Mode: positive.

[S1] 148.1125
pico 57.0630 intens. 13
pico 61.0545 intens. 9
pico 71.8941 intens. 13
pico 77.9450 intens. 12
pico 79.0543 intens. 14 = C6H7+ loss of C4H7N
pico 84.0445 intens. 20
pico 91.0546 intens. 25 = C7H7+ loss of C3H7N
pico 93.0699 intens. 15 = C7H9+ loss of C3H5N
pico 94.0652 intens. 51 = C6H8N+ loss of C4H6
pico 105.0703 intens. 16 = C8H9+ loss of C2H5N
pico 106.0655 intens. 124 = C7H8N+ loss of C3H6
pico 106.1154 intens. 15
pico 120.0811 intens. 69 = C8H10N+ loss of C2H4
pico 120.0882 intens. 12
pico 121.0286 intens. 14
pico 131.0861 intens. 16 = C10H11+ loss of NH3
pico 132.0811 intens. 23 = C9H10N+ loss of CH4
pico 133.0533 intens. 15
pico 133.0889 intens. 82 = C9H11N+•
pico 148.1124 intens. 999 = C10H14N+ precursor
Result: Ion formula C10H14N+; adduct and structure open. Confidence 1.00. tR 4.7 min.

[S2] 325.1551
pico 55.0548 intens. 36
pico 67.0544 intens. 25
pico 69.0702 intens. 40
pico 70.0654 intens. 79 = C4H8N+
pico 81.0701 intens. 55 = C6H9+
pico 83.0493 intens. 29
pico 84.0810 intens. 20
pico 91.0545 intens. 32
pico 93.0700 intens. 29
pico 95.0858 intens. 42 = C7H11+
pico 105.0701 intens. 25
pico 116.0707 intens. 27
pico 117.0701 intens. 35
pico 123.0444 intens. 125 = C7H7O2+
pico 144.0811 intens. 999 = C10H10N+
pico 161.1076 intens. 66 = C10H13N2+
pico 220.1085 intens. 106
pico 307.0720 intens. 21
pico 307.1413 intens. 21
pico 307.2635 intens. 24
pico 325.1523 intens. 124 = C19H21N2O3+ precursor
Result: Likely formula C19H20N2O3 ([M+H]+, ion C19H21N2O3+). Likely class: Indoles and derivatives. Confidence 0.91. tR 4.9 min.
Structure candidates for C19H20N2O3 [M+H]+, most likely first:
- O=C(CCc1ccc(O)c(O)c1)NCCc1c[nH]c2ccccc12 (in silico) (21%)
- other (79%)

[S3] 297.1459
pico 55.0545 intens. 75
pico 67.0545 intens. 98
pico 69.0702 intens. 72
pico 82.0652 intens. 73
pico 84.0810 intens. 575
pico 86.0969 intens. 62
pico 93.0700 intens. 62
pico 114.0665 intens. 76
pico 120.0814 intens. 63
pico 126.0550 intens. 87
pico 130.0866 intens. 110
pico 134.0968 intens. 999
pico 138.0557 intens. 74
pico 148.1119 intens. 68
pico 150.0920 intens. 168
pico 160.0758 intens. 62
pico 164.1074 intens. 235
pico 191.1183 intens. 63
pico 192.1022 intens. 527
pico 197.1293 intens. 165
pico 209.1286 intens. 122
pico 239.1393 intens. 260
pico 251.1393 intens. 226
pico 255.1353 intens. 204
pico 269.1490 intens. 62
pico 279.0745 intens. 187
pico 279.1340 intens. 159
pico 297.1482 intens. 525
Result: Not annotated. tR 4.1 min.

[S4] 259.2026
pico 57.0703 intens. 145 = C4H9+
pico 59.0607 intens. 277 = C2H7N2+
pico 67.0545 intens. 54 = C5H7+
pico 69.0700 intens. 51 = C5H9+
pico 70.0288 intens. 38 = C3H4NO+
pico 71.0857 intens. 119 = C5H11+
pico 79.0542 intens. 33
pico 81.0701 intens. 117 = C6H9+
pico 85.1014 intens. 86 = C6H13+
pico 88.0395 intens. 515 = C3H6NO2+
pico 91.0545 intens. 40
pico 93.0701 intens. 33
pico 95.0857 intens. 94 = C7H11+
pico 98.0966 intens. 28
pico 105.0660 intens. 540 = C3H9N2O2+
pico 121.1015 intens. 26
pico 155.1436 intens. 134 = C10H19O+
pico 168.1754 intens. 29
pico 196.1705 intens. 138
pico 212.1640 intens. 39
pico 213.1964 intens. 153
pico 241.1921 intens. 85
pico 242.1754 intens. 999 = C13H24NO3+ loss of NH3
pico 259.2019 intens. 383 = C13H27N2O3+ precursor
Result: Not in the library, but it fragments like Asn-C10:0 (CCCCCCCCCC(=O)NC(CC(N)=O)C(=O)O) offset by -27.9949 = -CO. Formula C13H26N2O3, [M+H]+. The link is tentative. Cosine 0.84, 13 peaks. tR 5.2 min.

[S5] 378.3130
pico 55.0547 intens. 34 = C4H7+
pico 67.0545 intens. 54 = C5H7+
pico 68.0497 intens. 29 = C4H6N+
pico 69.0701 intens. 50 = C5H9+
pico 72.0810 intens. 60 = C4H10N+
pico 79.0544 intens. 42 = C6H7+
pico 81.0700 intens. 47 = C6H9+
pico 83.0606 intens. 100 = C4H7N2+
pico 84.0810 intens. 38 = C5H10N+
pico 86.0967 intens. 32 = C5H12N+
pico 91.0545 intens. 44 = C7H7+
pico 93.0700 intens. 72 = C7H9+
pico 95.0606 intens. 467 = C5H7N2+
pico 95.0858 intens. 55 = C7H11+
pico 105.0702 intens. 63 = C8H9+
pico 107.0608 intens. 42 = C6H7N2+
pico 109.0764 intens. 44 = C6H9N2+
pico 121.0649 intens. 29 = C8H9O+
pico 121.0770 intens. 31 = C7H9N2+
pico 129.0704 intens. 30 = C10H9+
pico 135.0916 intens. 30 = C8H11N2+
pico 155.0859 intens. 29 = C12H11+
pico 317.2586 intens. 103 = C20H33N2O+ loss of C2H7NO
pico 329.2599 intens. 83 = C21H33N2O+ loss of CH7NO
pico 346.2844 intens. 36
pico 349.2850 intens. 159 = C21H37N2O2+ loss of CH3N
pico 361.2867 intens. 101 = C22H37N2O2+ loss of NH3
pico 378.3124 intens. 999 = C22H40N3O2+ precursor
Result: Ion formula C22H40N3O2+; adduct and structure open. Confidence 0.98. tR 5.3 min.

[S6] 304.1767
pico 55.0546 intens. 59 = C4H7+
pico 67.0543 intens. 42 = C5H7+
pico 69.0338 intens. 56 = C4H5O+
pico 71.0493 intens. 49 = C4H7O+
pico 79.0545 intens. 54 = C6H7+
pico 81.0700 intens. 245 = C6H9+
pico 93.0703 intens. 162 = C7H9+
pico 95.0495 intens. 56 = C6H7O+
pico 95.0858 intens. 41 = C7H11+
pico 99.0444 intens. 44 = C5H7O2+
pico 105.0702 intens. 233 = C8H9+
pico 107.0859 intens. 183 = C8H11+
pico 111.9221 intens. 39
pico 113.0601 intens. 76 = C6H9O2+
pico 117.0703 intens. 52 = C9H9+
pico 119.0859 intens. 91 = C9H11+
pico 121.0648 intens. 111 = C8H9O+
pico 121.1015 intens. 192 = C9H13+
pico 135.1174 intens. 130 = C10H15+
pico 145.1015 intens. 362 = C11H13+
pico 147.1168 intens. 38
pico 163.1121 intens. 999 = C11H15O+
pico 173.0964 intens. 49 = C12H13O+
pico 180.1030 intens. 39
pico 181.1223 intens. 49 = C11H17O2+
pico 191.1070 intens. 270 = C12H15O2+
pico 209.1177 intens. 982 = C12H17O3+ loss of C2H9NO3
pico 227.1284 intens. 130 = C12H19O4+ loss of C2H7NO2
Result: Likely formula C14H22O6 ([M+NH4]+, ion C14H26NO6+). Confidence 0.99. tR 5.1 min.

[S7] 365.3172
pico 55.0547 intens. 101 = C4H7+
pico 57.0703 intens. 27
pico 67.0545 intens. 156 = C5H7+
pico 69.0701 intens. 45 = C5H9+
pico 70.0653 intens. 139 = C4H8N+
pico 71.0496 intens. 18
pico 72.0810 intens. 736 = C4H10N+
pico 73.0649 intens. 24
pico 79.0544 intens. 77 = C6H7+
pico 81.0701 intens. 151 = C6H9+
pico 83.0855 intens. 20
pico 85.0653 intens. 18
pico 91.0543 intens. 71 = C7H7+
pico 93.0702 intens. 92 = C7H9+
pico 95.0859 intens. 125 = C7H11+
pico 97.0649 intens. 21
pico 98.0604 intens. 44 = C5H8NO+
pico 105.0702 intens. 41 = C8H9+
pico 107.0858 intens. 47 = C8H11+
pico 109.1017 intens. 43 = C8H13+
pico 119.0861 intens. 40 = C9H11+
pico 121.1016 intens. 41 = C9H13+
pico 123.1175 intens. 19
pico 133.1017 intens. 31 = C10H13+
pico 135.1175 intens. 25
pico 143.0860 intens. 18
pico 348.2905 intens. 308 = C22H38NO2+ loss of NH3
pico 365.3172 intens. 999 = C22H41N2O2+ precursor
Result: Ion formula C22H41N2O2+; adduct and structure open. Confidence 0.99. tR 5.6 min.

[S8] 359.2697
pico 55.0546 intens. 209 = C4H7+
pico 67.0545 intens. 382 = C5H7+
pico 72.0810 intens. 868 = C4H10N+
pico 79.0544 intens. 573 = C6H7+
pico 81.0701 intens. 518 = C6H9+
pico 84.0810 intens. 392 = C5H10N+
pico 91.0543 intens. 524 = C7H7+
pico 93.0701 intens. 575 = C7H9+
pico 95.0494 intens. 199 = C6H7O+
pico 95.0857 intens. 278 = C7H11+
pico 105.0700 intens. 361 = C8H9+
pico 107.0857 intens. 287 = C8H11+
pico 109.0650 intens. 210 = C7H9O+
pico 109.1013 intens. 154 = C8H13+
pico 117.0704 intens. 185 = C9H9+
pico 119.0860 intens. 220 = C9H11+
pico 121.1014 intens. 324 = C9H13+
pico 129.0704 intens. 257 = C10H9+
pico 131.0859 intens. 210 = C10H11+
pico 133.1013 intens. 165 = C10H13+
pico 141.0702 intens. 153 = C11H9+
pico 143.0859 intens. 206 = C11H11+
pico 145.1016 intens. 203 = C11H13+
pico 147.0809 intens. 193 = C10H11O+
pico 157.1015 intens. 171 = C12H13+
pico 271.1711 intens. 164 = C18H23O2+ loss of C4H12N2
pico 342.2426 intens. 309 = C22H32NO2+ loss of NH3
pico 359.2694 intens. 999 = C22H35N2O2+ precursor
Result: Ion formula probably C22H35N2O2+. Another ion of the same compound would help confirm this. Confidence 0.53. tR 5.3 min.

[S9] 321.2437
pico 55.0545 intens. 111 = C4H7+
pico 67.0545 intens. 136 = C5H7+
pico 69.0702 intens. 195 = C5H9+
pico 74.0715 intens. 123
pico 79.0544 intens. 129 = C6H7+
pico 81.0702 intens. 343 = C6H9+
pico 83.0858 intens. 82 = C6H11+
pico 91.0545 intens. 100 = C7H7+
pico 93.0704 intens. 222 = C7H9+
pico 95.0494 intens. 999 = C6H7O+
pico 95.0859 intens. 289 = C7H11+
pico 97.1016 intens. 76 = C7H13+
pico 105.0701 intens. 202 = C8H9+
pico 107.0858 intens. 194 = C8H11+
pico 108.0811 intens. 159
pico 109.0651 intens. 152 = C7H9O+
pico 109.1014 intens. 173 = C8H13+
pico 119.0862 intens. 118 = C9H11+
pico 121.1016 intens. 124 = C9H13+
pico 130.0659 intens. 140
pico 133.1012 intens. 95 = C10H13+
pico 135.1174 intens. 77 = C10H15+
pico 147.1173 intens. 128 = C11H15+
pico 150.0919 intens. 102
pico 159.1172 intens. 89 = C12H15+
pico 261.1037 intens. 293
pico 303.2310 intens. 286
pico 321.2430 intens. 303 = C20H33O3+ precursor
Result: Ion formula C20H33O3+; adduct and structure open. Confidence 1.00. tR 5.3 min.

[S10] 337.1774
pico 55.0547 intens. 48 = C4H7+
pico 67.0543 intens. 58 = C5H7+
pico 69.0700 intens. 83 = C5H9+
pico 70.0652 intens. 51 = C4H8N+
pico 79.0544 intens. 81 = C6H7+
pico 81.0701 intens. 133 = C6H9+
pico 84.0810 intens. 207 = C5H10N+
pico 86.0965 intens. 49 = C5H12N+
pico 91.0543 intens. 60 = C7H7+
pico 93.0702 intens. 104 = C7H9+
pico 95.0495 intens. 98 = C6H7O+
pico 95.0857 intens. 72 = C7H11+
pico 105.0704 intens. 101 = C8H9+
pico 109.0651 intens. 63 = C7H9O+
pico 109.1014 intens. 90 = C8H13+
pico 119.0857 intens. 55 = C9H11+
pico 121.1012 intens. 51 = C9H13+
pico 124.0758 intens. 206 = C7H10NO+
pico 136.0762 intens. 576 = C8H10NO+
pico 152.0710 intens. 64 = C8H10NO2+
pico 154.0872 intens. 94 = C8H12NO2+
pico 164.0709 intens. 999 = C9H10NO2+
pico 180.0668 intens. 61 = C9H10NO3+
pico 182.0816 intens. 869 = C9H12NO3+
pico 202.1237 intens. 88 = C13H16NO+
pico 255.0809 intens. 123
pico 319.1630 intens. 53
pico 337.1804 intens. 73 = C17H25N2O5+ precursor
Result: Ion formula probably C17H25N2O5+. Another ion of the same compound would help confirm this. Confidence 0.75. tR 4.5 min.

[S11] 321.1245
pico 55.0546 intens. 62 = C4H7+
pico 69.0701 intens. 56 = C5H9+
pico 79.0545 intens. 39
pico 81.0701 intens. 107 = C6H9+
pico 83.0858 intens. 88
pico 91.0545 intens. 45 = C7H7+
pico 93.0700 intens. 42 = C7H9+
pico 95.0494 intens. 92 = C6H7O+
pico 95.0858 intens. 71 = C7H11+
pico 107.0857 intens. 42 = C8H11+
pico 108.0809 intens. 144 = C7H10N+
pico 109.0650 intens. 70 = C7H9O+
pico 109.1015 intens. 47
pico 117.0577 intens. 60
pico 120.0447 intens. 80 = C7H6NO+
pico 126.0916 intens. 39
pico 130.0655 intens. 331 = C9H8N+
pico 136.0759 intens. 63 = C8H10NO+
pico 150.0917 intens. 90 = C9H12NO+
pico 168.1022 intens. 79
pico 178.0868 intens. 63 = C10H12NO2+
pico 196.0977 intens. 40
pico 233.1083 intens. 41 = C16H13N2+ loss of C3H4O3
pico 261.1027 intens. 999 = C17H13N2O+ loss of C2H4O2
pico 275.1753 intens. 50
pico 285.1028 intens. 51 = C19H13N2O+ loss of 2 H2O
pico 303.1707 intens. 69
pico 321.1239 intens. 55 = C19H17N2O3+ precursor
Result: Ion formula probably C19H17N2O3+. Confidence 0.53. tR 5.2 min.

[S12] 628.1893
pico 65.0389 intens. 46 = C5H5+
pico 70.0654 intens. 64
pico 72.0809 intens. 27
pico 84.0811 intens. 44
pico 85.0286 intens. 23
pico 86.0967 intens. 60
pico 97.0650 intens. 26
pico 137.0601 intens. 109 = C8H9O2+
pico 153.0545 intens. 37
pico 171.0655 intens. 48 = C8H11O4+
pico 179.0706 intens. 238 = C10H11O3+
pico 181.0499 intens. 999 = C9H9O4+
Result: Ion formula C27H34NO16+; adduct and structure open. Confidence 0.97. tR 4.5 min.

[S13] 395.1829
pico 70.0653 intens. 60 = C4H8N+
pico 72.0810 intens. 48 = C4H10N+
pico 84.0810 intens. 210 = C5H10N+
pico 86.0966 intens. 39
pico 91.0544 intens. 200 = C7H7+
pico 110.0712 intens. 30
pico 119.0495 intens. 267 = C8H7O+
pico 120.0811 intens. 29
pico 129.1023 intens. 40 = C6H13N2O+
pico 130.0658 intens. 21
pico 130.0867 intens. 31
pico 147.0445 intens. 244 = C9H7O2+
pico 157.0399 intens. 36
pico 162.0553 intens. 35
pico 175.0395 intens. 496 = C10H7O3+
pico 179.0707 intens. 30
pico 189.1237 intens. 79 = C8H17N2O3+
pico 207.0658 intens. 999 = C11H11O4+
Result: Likely formula C19H26N2O7 ([M+H]+, ion C19H27N2O7+). Likely class: Cinnamic acids and derivatives. Confidence 0.99. tR 4.0 min.
Structure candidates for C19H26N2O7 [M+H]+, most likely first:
- COc1cc(C=CC(=O)NCCCCC(NC(C)=O)C(=O)O)cc(OC)c1O (in silico) (20%)
- other (80%)

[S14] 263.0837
pico 67.0545 intens. 13 = C5H7+
pico 70.0654 intens. 132 = C4H8N+
pico 79.0543 intens. 13 = C6H7+
pico 81.0701 intens. 10 = C6H9+
pico 91.0545 intens. 39 = C7H7+
pico 93.0702 intens. 9 = C7H9+
pico 95.0855 intens. 13
pico 105.0703 intens. 15 = C8H9+
pico 107.0494 intens. 8 = C7H7O+
pico 107.0857 intens. 10
pico 109.1015 intens. 8
pico 116.0708 intens. 26
pico 120.0810 intens. 40 = C8H10N+
pico 128.0531 intens. 44
pico 133.1014 intens. 10
pico 135.0804 intens. 9 = C9H11O+
pico 177.0827 intens. 23 = C10H10FN2+ loss of C3H2O3
pico 189.0838 intens. 10
pico 196.2497 intens. 7
pico 204.0334 intens. 142 = C10H5FN2O2+•
pico 217.0771 intens. 32 = C12H10FN2O+ loss of CH2O2
pico 217.0960 intens. 9
pico 222.0441 intens. 25 = C10H7FN2O3+•
pico 245.0721 intens. 65 = C13H10FN2O2+ loss of H2O
pico 263.0830 intens. 999 = C13H12FN2O3+ precursor
Result: Likely formula C13H11FN2O3 ([M+H]+, ion C13H12FN2O3+). Likely class: Quinolines and derivatives. Confidence 0.95. tR 4.4 min.
Structure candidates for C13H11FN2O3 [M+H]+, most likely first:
- Nc1cc2c(cc1F)c(=O)c(C(=O)O)cn2C1CC1 (35%)
- other (65%)

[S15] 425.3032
pico 55.0547 intens. 21
pico 56.0499 intens. 35
pico 67.0548 intens. 34
pico 69.0702 intens. 31
pico 70.0656 intens. 33
pico 79.0545 intens. 26
pico 81.0703 intens. 43 = C6H9+
pico 84.0810 intens. 999 = C5H10N+
pico 91.0544 intens. 32
pico 93.0703 intens. 23
pico 95.0494 intens. 21
pico 95.0855 intens. 25
pico 105.0703 intens. 34
pico 107.0856 intens. 35
pico 111.0555 intens. 37
pico 119.0857 intens. 22
pico 124.0757 intens. 36
pico 159.1173 intens. 22
pico 250.2172 intens. 30
pico 278.2111 intens. 106 = C17H28NO2+
pico 361.2863 intens. 25
pico 379.2957 intens. 84 = C22H39N2O3+ loss of CH2O2
pico 407.2896 intens. 60
pico 425.3024 intens. 385 = C23H41N2O5+ precursor
Result: Level 4: C23H40N2O5 | [M+H]+. tR 5.3 min.

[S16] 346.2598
pico 55.0547 intens. 304 = C4H7+
pico 57.0339 intens. 159 = C3H5O+
pico 67.0546 intens. 842 = C5H7+
pico 69.0701 intens. 281 = C5H9+
pico 79.0545 intens. 516 = C6H7+
pico 81.0701 intens. 885 = C6H9+
pico 83.0857 intens. 232 = C6H11+
pico 91.0543 intens. 488 = C7H7+
pico 93.0701 intens. 728 = C7H9+
pico 95.0859 intens. 573 = C7H11+
pico 97.1015 intens. 175 = C7H13+
pico 105.0703 intens. 371 = C8H9+
pico 107.0858 intens. 599 = C8H11+
pico 109.1014 intens. 503 = C8H13+
pico 117.0701 intens. 161 = C9H9+
pico 119.0858 intens. 403 = C9H11+
pico 121.1017 intens. 422 = C9H13+
pico 125.0967 intens. 191 = C8H13O+
pico 131.0859 intens. 251 = C10H11+
pico 133.1016 intens. 359 = C10H13+
pico 147.1174 intens. 187 = C11H15+
pico 155.1069 intens. 166 = C9H15O2+
pico 159.1176 intens. 185 = C12H15+
pico 173.1177 intens. 495 = C9H17O3+
pico 195.1381 intens. 339
pico 213.1489 intens. 232 = C12H21O3+
pico 235.1698 intens. 610 = C15H23O2+
pico 275.2009 intens. 999 = C18H27O2+ loss of H9NO3
Result: Likely formula C18H32O5 ([M+NH4]+, ion C18H36NO5+). Likely class: Fatty Acyls. Confidence 0.95. tR 5.4 min.

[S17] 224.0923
pico 53.0390 intens. 21
pico 58.0655 intens. 118 = C3H8N+
pico 60.0811 intens. 56 = C3H10N+
pico 67.0546 intens. 33
pico 77.0386 intens. 25
pico 79.0545 intens. 218 = C6H7+
pico 81.0702 intens. 23
pico 91.0544 intens. 177 = C7H7+
pico 93.0701 intens. 596 = C7H9+
pico 95.0495 intens. 88 = C6H7O+
pico 103.0544 intens. 25
pico 106.0647 intens. 20
pico 108.0808 intens. 59 = C7H10N+
pico 113.9639 intens. 31
pico 119.0494 intens. 58 = C8H7O+
pico 121.0520 intens. 42
pico 121.0652 intens. 264 = C8H9O+
pico 122.0604 intens. 23
pico 135.0684 intens. 33
pico 136.0759 intens. 70 = C8H10NO+ loss of C3H4O3
pico 164.0710 intens. 999 = C9H10NO2+ loss of C2H4O2
pico 165.0552 intens. 288 = C9H9O3+ loss of C2H5NO
pico 178.0867 intens. 182 = C10H12NO2+ loss of CH2O2
pico 206.0815 intens. 51 = C11H12NO3+ loss of H2O
pico 224.0931 intens. 486 = C11H14NO4+ precursor
Result: Ion formula C11H14NO4+; adduct and structure open. Confidence 1.00. tR 4.7 min.

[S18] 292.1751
pico 55.0546 intens. 134 = C4H7+
pico 57.0339 intens. 106 = C3H5O+
pico 59.0734 intens. 74
pico 60.0812 intens. 239 = C3H10N+
pico 67.0544 intens. 213 = C5H7+
pico 79.0544 intens. 305 = C6H7+
pico 81.0699 intens. 242 = C6H9+
pico 84.0808 intens. 84 = C5H10N+
pico 85.0286 intens. 999 = C4H5O2+
pico 88.0394 intens. 115 = C3H6NO2+
pico 91.0544 intens. 361 = C7H7+
pico 92.0574 intens. 64
pico 93.0700 intens. 215 = C7H9+
pico 95.0857 intens. 219 = C7H11+
pico 105.0008 intens. 79
pico 105.0701 intens. 180 = C8H9+
pico 107.0860 intens. 127 = C8H11+
pico 109.0646 intens. 78 = C7H9O+
pico 117.0699 intens. 73 = C9H9+
pico 119.0857 intens. 174 = C9H11+
pico 121.1020 intens. 58 = C9H13+
pico 131.0859 intens. 90 = C10H11+
pico 133.1022 intens. 86 = C10H13+
pico 144.1021 intens. 134 = C7H14NO2+
pico 162.1134 intens. 65 = C7H16NO3+
pico 166.0872 intens. 243
pico 167.0904 intens. 174
pico 274.1895 intens. 105
Result: CAR 6:0;O2, C13H25NO6, [M+H]+; acylcarnitine by its class-specific fragments. tR 4.9 min.

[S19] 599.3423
pico 56.0499 intens. 28
pico 69.0701 intens. 24
pico 70.0654 intens. 999 = C4H8N+
pico 72.0811 intens. 77 = C4H10N+
pico 84.0446 intens. 41 = C4H6NO+
pico 84.0810 intens. 146 = C5H10N+
pico 86.0966 intens. 463 = C5H12N+
pico 110.0717 intens. 42 = C5H8N3+
pico 116.0712 intens. 26
pico 120.0812 intens. 38
pico 129.1028 intens. 21
pico 141.1026 intens. 300 = C7H13N2O+
pico 157.1335 intens. 28
pico 169.0975 intens. 393 = C8H13N2O2+
pico 201.1237 intens. 117 = C9H17N2O3+
pico 203.1400 intens. 58 = C9H19N2O3+
pico 229.1193 intens. 23
pico 254.1875 intens. 26
pico 282.1809 intens. 93
pico 326.1721 intens. 50 = C15H24N3O5+
pico 371.2293 intens. 239
pico 397.2089 intens. 166 = C18H29N4O6+
pico 482.2959 intens. 31
pico 510.2914 intens. 66 = C24H40N5O7+ loss of C3H7NO2
Result: Likely formula C27H46N6O9 ([M+H]+, ion C27H47N6O9+). Confidence 0.98. tR 4.1 min.

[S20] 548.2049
pico 56.0499 intens. 38
pico 70.0654 intens. 290 = C4H8N+
pico 72.0810 intens. 113 = C4H10N+
pico 84.0811 intens. 179 = C5H10N+
pico 86.0968 intens. 219 = C5H12N+
pico 91.0545 intens. 310 = C7H7+
pico 107.0491 intens. 77 = C7H7O+
pico 110.0714 intens. 95 = C5H8N3+
pico 116.0707 intens. 51 = C5H10NO2+
pico 118.0654 intens. 43 = C8H8N+
pico 119.0496 intens. 234 = C8H7O+
pico 119.0733 intens. 418 = C8H9N+•
pico 120.0811 intens. 103 = C8H10N+
pico 134.0606 intens. 172 = C8H8NO+
pico 135.0681 intens. 67
pico 136.0761 intens. 999 = C8H10NO+
pico 150.0562 intens. 44 = C8H8NO2+
pico 252.1029 intens. 109 = C16H14NO2+
pico 254.1181 intens. 76 = C16H16NO2+
pico 269.1292 intens. 470 = C16H17N2O2+
pico 311.1394 intens. 98 = C18H19N2O3+
pico 315.1353 intens. 148 = C17H19N2O4+
pico 357.1435 intens. 243 = C16H23NO8+•
pico 385.1393 intens. 469 = C20H21N2O6+
pico 394.2607 intens. 36
pico 461.1729 intens. 106 = C26H25N2O6+ loss of C3H5NO2
pico 520.2073 intens. 87 = C28H30N3O7+ loss of CO
pico 548.2039 intens. 120 = C29H30N3O8+ precursor
Result: Likely formula C29H29N3O8 ([M+H]+, ion C29H30N3O8+). Confidence 0.96. tR 4.2 min.
Structure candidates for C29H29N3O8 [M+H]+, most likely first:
- CC(=O)NC1Cc2cccc(c2)Oc2cc(ccc2O)CC(C(=O)O)NC(=O)C(Cc2ccc(O)cc2)NC1=O (26%)
- CC(=O)NC1Cc2ccc(cc2)Oc2cc(ccc2O)CC(C(=O)O)N=C(O)C(Cc2ccc(O)cc2)N=C1O (19%)
- CC(=O)NC1Cc2ccc(O)c(c2)Oc2ccc(cc2)CC(C(=O)O)NC(=O)C(Cc2ccc(O)cc2)NC1=O (in silico) (3%)
- other (52%)

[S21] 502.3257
pico 70.0653 intens. 134 = C4H8N+
pico 72.0809 intens. 52 = C4H10N+
pico 84.0812 intens. 75 = C5H10N+
pico 86.0966 intens. 999 = C5H12N+
pico 120.0815 intens. 22
pico 137.0603 intens. 41 = C8H9O2+
pico 173.1291 intens. 61 = C8H17N2O2+
pico 183.1144 intens. 23
pico 189.1239 intens. 40
pico 199.1807 intens. 40 = C11H23N2O+
pico 201.1242 intens. 70 = C9H17N2O3+
pico 227.1772 intens. 34
pico 229.1558 intens. 33
pico 236.1289 intens. 37
pico 296.1973 intens. 163 = C15H26N3O3+
pico 302.2079 intens. 26
pico 314.2079 intens. 120 = C15H28N3O4+
pico 399.2993 intens. 34
pico 427.2908 intens. 25
Result: Likely formula C23H43N5O7 ([M+H]+, ion C23H44N5O7+). Likely class: Polypeptides. Confidence 0.97. tR 4.4 min.

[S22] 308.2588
pico 55.0546 intens. 128 = C4H7+
pico 57.0703 intens. 60 = C4H9+
pico 60.0447 intens. 107 = C2H6NO+
pico 67.0544 intens. 112 = C5H7+
pico 69.0701 intens. 166 = C5H9+
pico 79.0544 intens. 107 = C6H7+
pico 80.0496 intens. 50 = C5H6N+
pico 81.0701 intens. 208 = C6H9+
pico 82.0653 intens. 381 = C5H8N+
pico 83.0857 intens. 66 = C6H11+
pico 91.0543 intens. 68 = C7H7+
pico 93.0699 intens. 158 = C7H9+
pico 94.0653 intens. 135 = C6H8N+
pico 95.0494 intens. 63 = C6H7O+
pico 95.0856 intens. 157 = C7H11+
pico 97.1014 intens. 62 = C7H13+
pico 105.0703 intens. 82 = C8H9+
pico 107.0855 intens. 142 = C8H11+
pico 112.0759 intens. 79 = C6H10NO+
pico 119.0864 intens. 47 = C9H11+
pico 123.1171 intens. 47 = C9H15+
pico 131.0856 intens. 52 = C10H11+
pico 133.1012 intens. 81 = C10H13+
pico 206.0851 intens. 74
pico 263.0813 intens. 110
pico 272.2399 intens. 45
pico 290.2490 intens. 72 = C19H32NO+ loss of H2O
pico 308.2590 intens. 999 = C19H34NO2+ precursor
Result: Ion formula C19H34NO2+; adduct and structure open. Confidence 0.99. tR 5.0 min.

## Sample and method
Source: Mus musculus
Mass spectrometer: Q Exactive
Sample metadata: strain: C57BL/6J; method: Q Exactive; material: feces
Dataset: Hyperglycemic Gut Antibiotic Resilience
